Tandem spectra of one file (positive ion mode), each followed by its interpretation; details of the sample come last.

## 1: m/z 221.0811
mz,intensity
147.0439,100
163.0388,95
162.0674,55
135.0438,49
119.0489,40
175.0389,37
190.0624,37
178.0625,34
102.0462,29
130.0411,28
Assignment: Ion formula C12H13O4+; adduct and structure open. Likely class: Cinnamic acids and derivatives. Confidence 1.00. Observed at 6.7 min.
Assigned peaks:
102.0462: C8H6+•
119.0489: C8H7O+
130.0411: C9H6O+•
135.0438: C8H7O2+ loss of C4H6O2
147.0439: C9H7O2+ loss of C3H6O2
162.0674: C10H10O2+•
163.0388: C9H7O3+ loss of C3H6O
175.0389: C10H7O3+ loss of C2H6O
178.0625: C10H10O3+•
190.0624: C11H10O3+•

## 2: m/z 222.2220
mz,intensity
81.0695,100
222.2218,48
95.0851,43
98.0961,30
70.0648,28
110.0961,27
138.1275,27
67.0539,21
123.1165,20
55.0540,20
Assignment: C15H28N+; most likely C15H27N as [M+H]+. No structure assigned. Confidence 0.85. Observed at 6.8 min.
Assigned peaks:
55.0540: C4H7+
67.0539: C5H7+
70.0648: C4H8N+
81.0695: C6H9+
95.0851: C7H11+
98.0961: C6H12N+
110.0961: C7H12N+
123.1165: C9H15+ loss of C6H13N
138.1275: C9H16N+ loss of C6H12
222.2218: precursor

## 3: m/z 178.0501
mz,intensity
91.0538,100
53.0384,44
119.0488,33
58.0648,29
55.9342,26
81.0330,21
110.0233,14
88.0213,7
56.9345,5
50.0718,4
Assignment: Ion formula probably C9H8NO3+. Confidence 0.76. Observed at 8.0 min.
Assigned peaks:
53.0384: C4H5+
81.0330: C5H5O+ loss of C4H3NO2
91.0538: C7H7+ loss of C2HNO3
110.0233: C5H4NO2+ loss of C4H4O
119.0488: C8H7O+ loss of CHNO2

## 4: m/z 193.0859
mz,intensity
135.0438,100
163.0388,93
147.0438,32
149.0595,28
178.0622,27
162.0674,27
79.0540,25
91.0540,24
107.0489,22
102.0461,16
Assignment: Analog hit: 3,4,5-Trimethoxycinnamic acid | COc1cc(C=CC(=O)O)cc(OC)c1OC | [M+H-H2O]+ | delta -27.9949 | -CO. Ion formula C11H13O3+. The link is tentative. Observed at 7.4 min.
Assigned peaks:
79.0540: C6H7+
91.0540: C7H7+
102.0461: C8H6+•
107.0489: C7H7O+ loss of C4H6O2
135.0438: C8H7O2+ loss of C3H6O
147.0438: C9H7O2+ loss of C2H6O
149.0595: C9H9O2+ loss of C2H4O
162.0674: C10H10O2+•
163.0388: C9H7O3+ loss of C2H6
178.0622: C10H10O3+•

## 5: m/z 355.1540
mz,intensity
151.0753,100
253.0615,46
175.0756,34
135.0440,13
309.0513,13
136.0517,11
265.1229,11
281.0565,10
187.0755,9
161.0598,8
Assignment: Ion formula C21H23O5+; adduct and structure open. Confidence 0.99. Observed at 6.9 min.
Assigned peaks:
135.0440: C8H7O2+
136.0517: C8H8O2+•
151.0753: C9H11O2+
161.0598: C10H9O2+
175.0756: C11H11O2+
187.0755: C12H11O2+

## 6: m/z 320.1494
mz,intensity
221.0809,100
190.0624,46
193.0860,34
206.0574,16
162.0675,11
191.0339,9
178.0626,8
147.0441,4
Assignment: Neutral formula C17H21NO5 ([M+H]+); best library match Dihydropiplartine, SMILES COc1cc(C=CC(=O)N2CCCCC2=O)cc(OC)c1OC. Observed at 7.6 min.
Assigned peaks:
147.0441: C9H7O2+ coumaroyl acylium
162.0675: C10H10O2+•
190.0624: C11H10O3+•
193.0860: C11H13O3+ (piece *C=Cc1cc(OC)c(OC)c(OC)c1)
206.0574: C11H10O4+•
221.0809: C12H13O4+ (piece *C(=O)C=Cc1cc(OC)c(OC)c(OC)c1)

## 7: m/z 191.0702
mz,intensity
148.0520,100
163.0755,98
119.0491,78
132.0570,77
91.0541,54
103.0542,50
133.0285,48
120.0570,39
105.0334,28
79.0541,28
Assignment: Level 2: 3,4-Dimethoxycinnamic acid | C11H12O4 | [M+H-H2O]+ | COc1ccc(C=CC(=O)O)cc1OC. Observed at 7.9 min.
Assigned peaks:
79.0541: C6H7+
91.0541: C7H7+ benzyl/tropylium
103.0542: C8H7+ loss of C3H4O3
105.0334: C7H5O+ loss of C4H6O2
119.0491: C8H7O+ loss of C3H4O2
120.0570: C8H8O+•
132.0570: C9H8O+•
133.0285: C8H5O2+ loss of C3H6O
148.0520: C9H8O2+•
163.0755: C10H11O2+ loss of CO

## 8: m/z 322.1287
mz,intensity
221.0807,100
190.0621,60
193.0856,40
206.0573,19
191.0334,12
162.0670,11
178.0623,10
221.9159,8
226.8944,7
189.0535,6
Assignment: Ion formula C16H20NO6+; adduct and structure open. Confidence 0.99. Observed at 6.5 min.
Assigned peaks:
162.0670: C10H10O2+•
178.0623: C10H10O3+•
189.0535: C11H9O3+
190.0621: C11H10O3+•
191.0334: C10H7O4+
193.0856: C11H13O3+
206.0573: C11H10O4+•
221.0807: C12H13O4+

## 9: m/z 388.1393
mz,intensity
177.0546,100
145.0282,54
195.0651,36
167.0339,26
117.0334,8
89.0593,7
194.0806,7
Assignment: Ion formula probably C20H22NO7+. Confidence 0.73. Observed at 6.7 min.
Assigned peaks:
89.0593: C4H9O2+
117.0334: C8H5O+
145.0282: C9H5O2+
167.0339: C8H7O4+
177.0546: C10H9O3+
194.0806: C10H12NO3+
195.0651: C10H11O4+

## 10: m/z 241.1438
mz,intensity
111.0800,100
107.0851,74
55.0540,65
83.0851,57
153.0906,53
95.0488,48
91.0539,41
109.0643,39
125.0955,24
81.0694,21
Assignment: C13H21O4+; most likely C13H20O4 as [M+H]+. No structure assigned. Confidence 0.92. Observed at 7.3 min.
Assigned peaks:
55.0540: C4H7+
81.0694: C6H9+
83.0851: C6H11+
91.0539: C7H7+
95.0488: C6H7O+
107.0851: C8H11+
109.0643: C7H9O+
111.0800: C7H11O+
125.0955: C8H13O+
153.0906: C9H13O2+ loss of C4H8O2

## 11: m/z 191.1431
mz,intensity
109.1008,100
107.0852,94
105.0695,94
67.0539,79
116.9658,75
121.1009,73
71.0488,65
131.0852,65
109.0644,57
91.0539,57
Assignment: Ion formula C13H19O+; adduct and structure open. Confidence 1.00. Observed at 6.7 min.
Chance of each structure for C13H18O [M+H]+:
4-(2,6,6-trimethylcyclohex-2-en-1-ylidene)but-3-en-2-one, CC(=O)C=C=C1C(C)=CCCC1(C)C (0.23)
4-(6,6-dimethyl-2-bicyclo[3.1.1]hept-2-enyl)but-3-en-2-one, CC(=O)C=CC1=CCC2CC1C2(C)C (0.08)
not listed (0.69)
Assigned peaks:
67.0539: C5H7+
71.0488: C4H7O+
91.0539: C7H7+
105.0695: C8H9+ loss of C5H10O
107.0852: C8H11+ loss of C5H8O
109.0644: C7H9O+ loss of C6H10
109.1008: C8H13+ loss of C5H6O
121.1009: C9H13+ loss of C4H6O
131.0852: C10H11+ loss of C3H8O

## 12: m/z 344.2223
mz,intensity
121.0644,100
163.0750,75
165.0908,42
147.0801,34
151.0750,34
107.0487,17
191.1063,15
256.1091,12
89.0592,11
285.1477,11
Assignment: Ion formula probably C21H30NO3+. Confidence 0.64. Observed at 7.4 min.
Assigned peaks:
107.0487: C7H7O+
121.0644: C8H9O+
147.0801: C10H11O+
151.0750: C9H11O2+
163.0750: C10H11O2+
165.0908: C10H13O2+
191.1063: C12H15O2+
256.1091: C16H16O3+•
285.1477: C18H21O3+ loss of C3H9N

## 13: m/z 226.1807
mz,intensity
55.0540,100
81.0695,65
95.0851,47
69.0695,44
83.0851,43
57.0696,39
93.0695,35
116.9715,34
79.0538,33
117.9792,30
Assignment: Ion formula C13H24NO2+; adduct and structure open. Confidence 1.00. Observed at 7.5 min.
Assigned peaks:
55.0540: C4H7+
57.0696: C4H9+
69.0695: C5H9+
79.0538: C6H7+
81.0695: C6H9+
83.0851: C6H11+
93.0695: C7H9+
95.0851: C7H11+

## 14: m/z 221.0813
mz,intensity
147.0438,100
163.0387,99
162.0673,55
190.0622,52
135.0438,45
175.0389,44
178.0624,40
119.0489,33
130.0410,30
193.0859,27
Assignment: Ion formula C12H13O4+; adduct and structure open. May be an in-source fragment. Confidence 1.00. Observed at 7.4 min.
Assigned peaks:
119.0489: C8H7O+
130.0410: C9H6O+•
135.0438: C8H7O2+ loss of C4H6O2
147.0438: C9H7O2+ loss of C3H6O2
162.0673: C10H10O2+•
163.0387: C9H7O3+ loss of C3H6O
175.0389: C10H7O3+ loss of C2H6O
178.0624: C10H10O3+•
190.0622: C11H10O3+•
193.0859: C11H13O3+ loss of CO

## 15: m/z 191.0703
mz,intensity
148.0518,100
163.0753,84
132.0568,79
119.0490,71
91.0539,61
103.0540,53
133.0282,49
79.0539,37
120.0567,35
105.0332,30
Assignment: C11H12O4, seen as [M+H-H2O]+. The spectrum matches 3,4-Dimethoxycinnamic acid, COc1ccc(C=CC(=O)O)cc1OC (MSI level 2). Observed at 7.2 min.
Assigned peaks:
79.0539: C6H7+
91.0539: C7H7+ benzyl/tropylium
103.0540: C8H7+ loss of C3H4O3
105.0332: C7H5O+ loss of C4H6O2
119.0490: C8H7O+ loss of C3H4O2
120.0567: C8H8O+•
132.0568: C9H8O+•
133.0282: C8H5O2+ loss of C3H6O
148.0518: C9H8O2+•
163.0753: C10H11O2+ loss of CO

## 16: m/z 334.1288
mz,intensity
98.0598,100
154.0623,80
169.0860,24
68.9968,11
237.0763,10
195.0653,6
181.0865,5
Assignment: C17H20NO6+; most likely C17H19NO6 as [M+H]+. No structure assigned. Confidence 0.94. Observed at 7.3 min.
Chance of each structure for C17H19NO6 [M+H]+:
COc1cc(C(=O)CC(=O)N2CCC=CC2=O)cc(OC)c1OC (in silico) (0.17)
not listed (0.83)
Assigned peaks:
68.9968: C3HO2+
98.0598: C5H8NO+
154.0623: C8H10O3+•
169.0860: C9H13O3+
195.0653: C10H11O4+

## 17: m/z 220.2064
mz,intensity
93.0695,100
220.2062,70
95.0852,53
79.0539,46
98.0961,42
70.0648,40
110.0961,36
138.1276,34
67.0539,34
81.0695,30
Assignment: Ion formula C15H26N+; adduct and structure open. Confidence 1.00. Observed at 6.2 min.
Assigned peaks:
67.0539: C5H7+
70.0648: C4H8N+
79.0539: C6H7+
81.0695: C6H9+
93.0695: C7H9+
95.0852: C7H11+
98.0961: C6H12N+
110.0961: C7H12N+
138.1276: C9H16N+ loss of C6H10
220.2062: precursor

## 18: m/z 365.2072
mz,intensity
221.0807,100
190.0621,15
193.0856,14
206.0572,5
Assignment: C19H29N2O5+; most likely C19H28N2O5 as [M+H]+. No structure assigned. Confidence 0.97. Observed at 7.6 min.
Chance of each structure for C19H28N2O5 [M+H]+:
COc1cc(C=CC(=O)NCCCN2CCOCC2)cc(OC)c1OC (in silico) (0.20)
not listed (0.80)
Assigned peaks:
190.0621: C11H10O3+•
193.0856: C11H13O3+
221.0807: C12H13O4+

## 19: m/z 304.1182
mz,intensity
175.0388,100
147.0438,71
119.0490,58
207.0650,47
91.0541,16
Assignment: Ion formula C16H18NO5+; adduct and structure open. Confidence 1.00. Observed at 6.8 min.
Assigned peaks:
91.0541: C7H7+
119.0490: C8H7O+
147.0438: C9H7O2+
175.0388: C10H7O3+
207.0650: C11H11O4+ loss of C5H7NO

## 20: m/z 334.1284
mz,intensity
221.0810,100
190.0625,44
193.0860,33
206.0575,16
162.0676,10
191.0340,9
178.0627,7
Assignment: Ion formula C17H20NO6+; adduct and structure open. Likely class: Cinnamic acids and derivatives. Confidence 1.00. Observed at 6.8 min.
Assigned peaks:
190.0625: C11H10O3+•
191.0340: C10H7O4+
193.0860: C11H13O3+
206.0575: C11H10O4+•
221.0810: C12H13O4+

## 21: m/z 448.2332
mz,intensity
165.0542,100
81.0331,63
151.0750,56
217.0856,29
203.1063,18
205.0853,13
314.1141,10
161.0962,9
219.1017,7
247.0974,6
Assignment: C24H34NO7+; most likely C24H30O7 as [M+NH4]+. No structure assigned. Confidence 0.99. Observed at 7.3 min.
Assigned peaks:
81.0331: C5H5O+
151.0750: C9H11O2+
161.0962: C11H13O+
165.0542: C9H9O3+
203.1063: C13H15O2+
205.0853: C12H13O3+
217.0856: C13H13O3+
219.1017: C13H15O3+
314.1141: C18H18O5+•

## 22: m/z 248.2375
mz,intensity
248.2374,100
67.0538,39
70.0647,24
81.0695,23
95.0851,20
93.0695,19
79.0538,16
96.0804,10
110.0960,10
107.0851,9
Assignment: Ion formula C17H30N+; adduct and structure open. Confidence 1.00. Observed at 7.3 min.
Assigned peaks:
67.0538: C5H7+
70.0647: C4H8N+
79.0538: C6H7+
81.0695: C6H9+
93.0695: C7H9+
95.0851: C7H11+
96.0804: C6H10N+
107.0851: C8H11+
110.0960: C7H12N+
248.2374: precursor

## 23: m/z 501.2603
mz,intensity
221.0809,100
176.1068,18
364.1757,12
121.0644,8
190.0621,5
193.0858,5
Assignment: C27H37N2O7+; most likely C27H36N2O7 as [M+H]+. No structure assigned. Confidence 0.92. Observed at 6.3 min.
Assigned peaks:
121.0644: C8H9O+
176.1068: C11H14NO+
193.0858: C11H13O3+
221.0809: C12H13O4+
364.1757: C19H26NO6+

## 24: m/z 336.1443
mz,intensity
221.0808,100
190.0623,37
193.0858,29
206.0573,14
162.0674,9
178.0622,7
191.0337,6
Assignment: Ion formula C17H22NO6+; adduct and structure open. Confidence 1.00. Observed at 6.6 min.
Assigned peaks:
190.0623: C11H10O3+•
191.0337: C10H7O4+
193.0858: C11H13O3+
206.0573: C11H10O4+•
221.0808: C12H13O4+

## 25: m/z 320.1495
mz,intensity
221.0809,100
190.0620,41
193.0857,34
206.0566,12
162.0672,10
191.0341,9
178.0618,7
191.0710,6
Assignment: Neutral formula C17H21NO5 ([M+H]+); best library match Dihydropiplartine, SMILES COc1cc(C=CC(=O)N2CCCCC2=O)cc(OC)c1OC. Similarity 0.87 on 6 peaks. Observed at 6.5 min.
Assigned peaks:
190.0620: C11H10O3+•
193.0857: C11H13O3+ (piece *C=Cc1cc(OC)c(OC)c(OC)c1)
206.0566: C11H10O4+•
221.0809: C12H13O4+ (piece *C(=O)C=Cc1cc(OC)c(OC)c(OC)c1)

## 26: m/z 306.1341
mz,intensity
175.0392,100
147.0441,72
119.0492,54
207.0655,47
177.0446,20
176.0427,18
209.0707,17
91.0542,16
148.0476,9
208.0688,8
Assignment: Ion formula C16H20NO5+; adduct and structure open. Confidence 0.98. Observed at 7.1 min.
Assigned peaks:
91.0542: C7H7+
119.0492: C8H7O+
147.0441: C9H7O2+
175.0392: C10H7O3+
207.0655: C11H11O4+ loss of C5H9NO

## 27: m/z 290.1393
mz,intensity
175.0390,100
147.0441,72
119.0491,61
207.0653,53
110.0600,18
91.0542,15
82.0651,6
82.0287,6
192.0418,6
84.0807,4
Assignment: C16H20NO4+; most likely C16H19NO4 as [M+H]+. No structure assigned. Confidence 0.90. Observed at 7.6 min.
Chance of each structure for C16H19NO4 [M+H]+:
COc1cc(C=CC(=O)N2C=CCCC2)cc(OC)c1O (in silico) (0.16)
not listed (0.84)
Assigned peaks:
82.0287: C4H4NO+
82.0651: C5H8N+
84.0807: C5H10N+
91.0542: C7H7+
110.0600: C6H8NO+
119.0491: C8H7O+
147.0441: C9H7O2+
175.0390: C10H7O3+
207.0653: C11H11O4+ loss of C5H9N

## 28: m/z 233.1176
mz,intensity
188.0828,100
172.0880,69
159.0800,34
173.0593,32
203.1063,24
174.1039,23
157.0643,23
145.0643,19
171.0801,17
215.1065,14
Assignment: Ion formula C14H17O3+; adduct and structure open. Confidence 1.00. Observed at 7.7 min.
Assigned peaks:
145.0643: C10H9O+ loss of C4H8O2
157.0643: C11H9O+ loss of C3H8O2
159.0800: C11H11O+ loss of C3H6O2
171.0801: C12H11O+ loss of C2H6O2
172.0880: C12H12O+•
173.0593: C11H9O2+ loss of C3H8O
174.1039: C12H14O+•
188.0828: C12H12O2+•
203.1063: C13H15O2+ loss of CH2O
215.1065: C14H15O2+ loss of H2O

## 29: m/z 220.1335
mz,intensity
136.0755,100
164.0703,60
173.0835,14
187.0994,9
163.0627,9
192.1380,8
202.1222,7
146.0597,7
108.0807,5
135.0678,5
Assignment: Ion formula C13H18NO2+; adduct and structure open. Confidence 0.99. Observed at 6.6 min.
Assigned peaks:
108.0807: C7H10N+
136.0755: C8H10NO+ loss of C5H8O
146.0597: C9H8NO+ loss of C4H10O
164.0703: C9H10NO2+ loss of C4H8
173.0835: C11H11NO+•
192.1380: C12H18NO+ loss of CO
202.1222: C13H16NO+ loss of H2O

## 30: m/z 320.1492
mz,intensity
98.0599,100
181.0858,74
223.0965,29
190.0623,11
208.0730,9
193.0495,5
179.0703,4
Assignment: C17H22NO5+; most likely C17H21NO5 as [M+H]+. No structure assigned. Likely class: Phenol ethers. Confidence 0.99. Observed at 8.0 min.
Chance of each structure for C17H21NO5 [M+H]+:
Dihydropiplartine, COc1cc(CCC(=O)N2CCC=CC2=O)cc(OC)c1OC (0.22)
COc1cc(CCC(=O)N2C=CC(=O)CC2)cc(OC)c1OC (0.08)
not listed (0.70)
Assigned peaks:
98.0599: C5H8NO+
179.0703: C10H11O3+
181.0858: C10H13O3+
190.0623: C11H10O3+•
193.0495: C10H9O4+
223.0965: C12H15O4+ loss of C5H7NO

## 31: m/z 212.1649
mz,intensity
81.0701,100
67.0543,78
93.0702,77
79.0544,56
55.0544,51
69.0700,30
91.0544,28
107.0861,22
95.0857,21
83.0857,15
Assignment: Ion formula C12H22NO2+; adduct and structure open. Confidence 1.00. Observed at 6.8 min.
Chance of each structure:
12-amino-12-oxododecanoic acid, NC(=O)CCCCCCCCCCC(=O)O as [M+H-H2O]+ (in silico) (0.06)
azacyclotridecane-2,13-dione, O=C1CCCCCCCCCCC(=O)N1 as [M+H]+ (0.06)
not listed (0.88)
Assigned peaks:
55.0544: C4H7+
67.0543: C5H7+
69.0700: C5H9+
79.0544: C6H7+
81.0701: C6H9+
83.0857: C6H11+
91.0544: C7H7+
93.0702: C7H9+
95.0857: C7H11+
107.0861: C8H11+

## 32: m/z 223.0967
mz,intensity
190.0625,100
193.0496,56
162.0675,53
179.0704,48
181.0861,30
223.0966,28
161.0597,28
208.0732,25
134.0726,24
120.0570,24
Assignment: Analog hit: 6,7,8-trimethoxychromen-2-one | COc1cc2ccc(=O)oc2c(OC)c1OC | [M+H]+ | delta -13.9793 | +H2 -O. Ion C12H15O4+, neutral C12H14O4. Reads as a carbonyl reduced to CH2. The scaffold is a hypothesis. Possibly an in-source product of scan 30. Observed at 8.0 min.
Assigned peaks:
120.0570: C8H8O+•
134.0726: C9H10O+•
161.0597: C10H9O2+ loss of C2H6O2
162.0675: C10H10O2+•
179.0704: C10H11O3+ loss of C2H4O
181.0861: C10H13O3+ loss of C2H2O
190.0625: C11H10O3+•
193.0496: C10H9O4+ loss of C2H6
208.0732: C11H12O4+•
223.0966: precursor

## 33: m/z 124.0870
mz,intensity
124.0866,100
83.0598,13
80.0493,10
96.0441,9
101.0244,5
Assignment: Ion formula C6H10N3+; adduct and structure open. Confidence 0.99. Observed at 7.6 min.
Assigned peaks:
80.0493: C5H6N+ loss of CH4N2
83.0598: C4H7N2+ loss of C2H3N
124.0866: precursor

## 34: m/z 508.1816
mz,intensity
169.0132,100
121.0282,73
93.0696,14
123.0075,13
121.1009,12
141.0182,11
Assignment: Formula only (level 4): C24H26O11, [M+NH4]+. Observed at 6.5 min.
Assigned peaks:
93.0696: C7H9+
121.0282: C7H5O2+
121.1009: C9H13+
141.0182: C6H5O4+
169.0132: C7H5O5+

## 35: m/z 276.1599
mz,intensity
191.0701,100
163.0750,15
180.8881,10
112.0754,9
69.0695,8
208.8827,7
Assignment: Ion formula C16H22NO3+; adduct and structure open. Confidence 1.00. Observed at 8.0 min.
Assigned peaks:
69.0695: C5H9+
112.0754: C6H10NO+
163.0750: C10H11O2+
191.0701: C11H11O3+ loss of C5H11N

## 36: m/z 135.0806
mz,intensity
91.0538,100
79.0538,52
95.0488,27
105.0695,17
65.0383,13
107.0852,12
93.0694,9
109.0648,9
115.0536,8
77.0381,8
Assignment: Ion formula C9H11O+; adduct and structure open. Confidence 0.99. Observed at 6.7 min.
Assigned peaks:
65.0383: C5H5+ loss of C4H6O
77.0381: C6H5+ loss of C3H6O
79.0538: C6H7+ loss of C3H4O
91.0538: C7H7+ loss of C2H4O
93.0694: C7H9+ loss of C2H2O
95.0488: C6H7O+ loss of C3H4
105.0695: C8H9+ loss of CH2O
107.0852: C8H11+ loss of CO
109.0648: C7H9O+ loss of C2H2

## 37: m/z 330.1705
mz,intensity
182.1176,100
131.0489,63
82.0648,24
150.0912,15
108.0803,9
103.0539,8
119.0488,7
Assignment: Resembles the [M+H]+ spectrum of Cocaine (COC(=O)C1C(OC(=O)c2ccccc2)CC2CCC1N2C, m/z 304.1543); the precursor differs by +C2H2. So [M+H]+ of C19H23NO4. Suggests C2H2 more (two carbons and a double bond). The scaffold is a hypothesis. Observed at 6.3 min.
Assigned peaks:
82.0648: C5H8N+
103.0539: C8H7+
108.0803: C7H10N+
119.0488: C8H7O+
131.0489: C9H7O+
150.0912: C9H12NO+
182.1176: C10H16NO2+

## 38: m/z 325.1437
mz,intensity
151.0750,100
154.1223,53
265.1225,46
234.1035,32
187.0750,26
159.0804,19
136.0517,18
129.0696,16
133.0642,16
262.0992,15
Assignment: Ion formula C20H21O4+; adduct and structure open. Confidence 1.00. Observed at 6.9 min.
Assigned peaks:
129.0696: C10H9+
133.0642: C9H9O+
136.0517: C8H8O2+•
151.0750: C9H11O2+
159.0804: C11H11O+
187.0750: C12H11O2+
234.1035: C17H14O+•
262.0992: C18H14O2+•
265.1225: C18H17O2+ loss of C2H4O2

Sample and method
Sample origin: Piper fimbriulatum
Study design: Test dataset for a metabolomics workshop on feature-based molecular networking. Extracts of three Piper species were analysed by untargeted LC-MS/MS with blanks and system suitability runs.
Run details: method: Orbitrap ID-X, LC-MS/MS
Data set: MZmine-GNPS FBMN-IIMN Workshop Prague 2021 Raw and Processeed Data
